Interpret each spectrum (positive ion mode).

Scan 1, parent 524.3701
104.1070 <15> [C5H14NO+] 184.0738 <100> [C5H15NO4P+] 185.0762 <4> 481.3268 <4>
524.3697 <14> [C26H55NO7P+ precursor]
Annotation: Ion formula C26H55NO7P+; adduct and structure open. Retention 7.7 min.

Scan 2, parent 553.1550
121.0284 <62> [C7H5O2+] 163.0398 <29> [C9H7O3+] 261.0404 <37> [C13H9O6+] 279.0490 <24>
291.0508 <29> [C14H11O7+] 315.0502 <59> [C16H11O7+] 333.0594 <27> 345.0609 <62> [C17H13O8+]
363.0714 <100> [C17H15O9+] 381.0815 <41> [C17H17O10+]
Annotation: C25H29O14+; most likely C25H28O14 as [M+H]+. No structure assigned. Retention 3.4 min.

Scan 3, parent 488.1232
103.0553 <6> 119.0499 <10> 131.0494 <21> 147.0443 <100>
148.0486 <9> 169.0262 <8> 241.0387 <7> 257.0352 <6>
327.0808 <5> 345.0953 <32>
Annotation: No confident match or formula. Retention 5.1 min.

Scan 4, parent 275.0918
107.0503 <40> [C7H7O+ hydroxybenzyl] 121.0649 <8> [C8H9O+] 139.0394 <100> [C7H7O3+] 140.0427 <9>
145.0654 <18> [C10H9O+] 149.0604 <28> [C9H9O2+] 161.0588 <5> 163.0753 <4> [C10H11O2+]
173.0607 <5> [C11H9O2+] 191.0701 <15> [C11H11O3+]
Annotation: Putatively Afzelechin (C15H14O5, [M+H]+): Oc1ccc(C2Oc3cc(O)cc(O)c3CC2O)cc1. Retention 3.4 min.

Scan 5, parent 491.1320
119.0507 <17> 131.0502 <40> [C9H7O+] 147.0443 <100> [C9H7O2+] 148.0477 <11>
241.0379 <10> 257.0335 <16> 327.0826 <12> 345.0954 <76> [C16H18NaO7+]
346.0965 <12> 491.1315 <60> [C25H24NaO9+ precursor]
Annotation: C25H24NaO9+; most likely C25H24O9 as [M+Na]+. No structure assigned. Retention 5.1 min.
Candidates for C25H24O9 [M+Na]+, with the chance of each: O=C(C=Cc1ccccc1)OC1CC(O)(C(=O)O)CC(OC(=O)C=Cc2ccc(O)cc2)C1O (in silico) 0.10; O=C(C=Cc1ccc(O)cc1)OC1CC(O)(C(=O)O)CC(O)C1OC(=O)C=Cc1ccccc1 (in silico) 0.04; something else 0.86

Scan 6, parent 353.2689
95.0865 <32> [C7H11+] 107.0860 <34> [C8H11+] 109.1022 <37> [C8H13+] 121.1019 <44> [C9H13+]
131.0876 <24> 133.1014 <22> [C10H13+] 135.1180 <36> [C10H15+] 149.1324 <31> [C11H17+]
173.1320 <27> 261.2210 <100> [C18H29O+]
Annotation: Ion formula C21H37O4+; adduct and structure open. Retention 6.9 min.

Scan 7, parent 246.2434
88.0756 <6> 102.0911 <4> 106.0869 <11> 202.2193 <5>
228.2335 <16> [C14H30NO+] 229.2361 <3> 246.2434 <100> [C14H32NO2+ precursor]
Annotation: Ion formula C14H32NO2+; adduct and structure open. Class: Fatty Acyls. Retention 5.1 min.

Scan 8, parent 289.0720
119.0525 <7> 139.0389 <100> [C7H7O3+] 147.0446 <28> [C9H7O2+] 151.0393 <21> [C8H7O3+]
163.0394 <19> [C9H7O3+] 205.0503 <13> [C11H9O4+] 239.0221 <9> 243.0199 <7>
287.0569 <13> 289.0690 <8> [C15H13O6+ precursor]
Annotation: C15H13O6+; most likely C15H12O6 as [M+H]+. No structure assigned. Retention 4.2 min.
Candidates, with the chance of each: Epigallocatechin, Oc1cc(O)c2c(c1)OC(c1cc(O)c(O)c(O)c1)C(O)C2 as [M+H-H2O]+ 0.13; 4-(5,7-dihydroxy-2H-chromen-3-yl)benzene-1,2,3-triol, Oc1cc(O)c2c(c1)OCC(c1ccc(O)c(O)c1O)=C2 as [M+H]+ 0.08; 2-(3,4-dihydroxyphenyl)-2H-chromene-3,5,7-triol, OC1=Cc2c(O)cc(O)cc2OC1c1ccc(O)c(O)c1 as [M+H]+ 0.08; Oc1cc(O)c2c(c1)OC(c1cc(O)c(O)c(O)c1)=CC2 as [M+H]+ (in silico) 0.04; something else 0.67

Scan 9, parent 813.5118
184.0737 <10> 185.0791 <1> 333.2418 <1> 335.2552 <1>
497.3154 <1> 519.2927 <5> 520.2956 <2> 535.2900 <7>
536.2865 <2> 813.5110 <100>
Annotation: Unassigned. Retention 9.1 min.

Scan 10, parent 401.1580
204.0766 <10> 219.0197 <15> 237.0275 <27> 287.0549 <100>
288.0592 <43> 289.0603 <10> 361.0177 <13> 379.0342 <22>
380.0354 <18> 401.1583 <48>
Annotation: Not annotated. Retention 3.9 min.

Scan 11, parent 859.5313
283.0187 <100> [C6H13NaO9P+] 284.0229 <8> 285.0215 <3> 577.5184 <19>
578.5237 <10> 579.5241 <3> 599.5056 <5> 605.5514 <8>
859.5291 <26> [C43H81NaO13P+ precursor]
Annotation: C43H81NaO13P+; most likely C43H81O13P as [M+Na]+. No structure assigned. Retention 9.9 min.

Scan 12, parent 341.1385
137.0601 <100> [C8H9O2+] 187.0759 <17> [C12H11O2+] 203.0862 <15> [C16H11+] 219.0813 <30> [C16H11O+]
231.0804 <18> [C17H11O+] 247.0747 <14> 248.0856 <15> 251.1079 <47> [C17H15O2+]
279.1037 <17> [C18H15O3+] 291.1024 <17> [C19H15O3+]
Annotation: Ion formula C20H21O5+; adduct and structure open. Retention 4.4 min.

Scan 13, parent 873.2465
129.0548 <6> [C6H9O3+] 147.0446 <100> [C9H7O2+] 148.0480 <9> 165.0546 <8> [C9H9O3+]
261.0762 <4> [C14H13O5+] 287.0559 <49> [C15H11O6+] 288.0586 <9> 291.0872 <12> [C15H15O6+]
309.0983 <39> [C15H17O7+] 310.1023 <6>
Annotation: [M+H]+, C41H44O21, CC1OC(OCC2OC(Oc3c(-c4ccc(O)cc4)oc4cc(O)cc(O)c4c3=O)C(OC(=O)C=Cc3ccc(O)cc3)C(OC3OCC(O)C(O)C3O)C2O)C(O)C(O)C1O, camellikaempferoside A [level 2] A positional isomer or stereoisomer could give the same spectrum. Retention 4.6 min.

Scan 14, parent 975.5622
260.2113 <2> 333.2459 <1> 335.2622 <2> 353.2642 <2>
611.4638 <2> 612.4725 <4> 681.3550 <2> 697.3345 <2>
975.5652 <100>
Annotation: No confident match or formula. Retention 8.5 min.

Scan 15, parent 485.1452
119.0496 <8> [C8H7O+] 139.0394 <23> [C7H7O3+] 147.0443 <100> [C9H7O2+] 148.0479 <13>
Annotation: Ion formula C25H25O10+; adduct and structure open. Retention 4.5 min.
Candidates for C25H24O10 [M+H]+, with the chance of each: 4,5-di-O-p-coumaroylquinic acid, O=C(C=Cc1ccc(O)cc1)OC1CC(O)(C(=O)O)CC(O)C1OC(=O)C=Cc1ccc(O)cc1 0.10; something else 0.90

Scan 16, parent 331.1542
137.0608 <100> [C8H9O2+] 151.0762 <50> [C9H11O2+] 195.0815 <32> [C14H11O+] 221.0957 <26>
225.0914 <33> [C15H13O2+] 227.1063 <50> 253.0863 <40> [C16H13O3+] 253.1225 <31> [C17H17O2+]
255.1026 <23> [C16H15O3+] 285.1126 <23> [C17H17O4+]
Annotation: C19H23O5+; most likely C19H22O5 as [M+H]+. No structure assigned. Retention 4.4 min.

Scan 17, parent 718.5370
109.1004 <5> 239.2319 <5> 247.2440 <5> [C18H31+] 282.2732 <10>
306.2819 <12> 308.2955 <12> [C20H38NO+] 313.2733 <10> 577.5207 <100> [C37H69O4+]
578.5197 <34> 579.5284 <5>
Annotation: Lipid: PE 34:1 (C39H76NO8P, [M+H]+). Retention 9.0 min.

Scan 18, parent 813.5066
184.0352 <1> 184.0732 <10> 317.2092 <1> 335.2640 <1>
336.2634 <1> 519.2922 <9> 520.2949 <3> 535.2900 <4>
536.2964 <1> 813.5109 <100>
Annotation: Unassigned. Retention 9.1 min.

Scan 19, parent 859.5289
283.0191 <100> [C6H13NaO9P+] 284.0226 <6> 577.5200 <17> 578.5231 <9>
579.5223 <2> 599.5017 <4> [C37H68NaO4+] 600.5026 <2> 603.5356 <2>
605.5446 <2> 859.5305 <28> [C43H81NaO13P+ precursor]
Annotation: C43H81NaO13P+; most likely C43H81O13P as [M+Na]+. No structure assigned. Retention 13.2 min.

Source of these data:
Source given for the study: food metagenome
Acquired on: maXis
This injection: method: C18 RP-UHPLC, positive mode, Bruker maXis Impact; food type: Tea_oolong; material: Orchid Oolong; extract: ethanol; setting: food
Title: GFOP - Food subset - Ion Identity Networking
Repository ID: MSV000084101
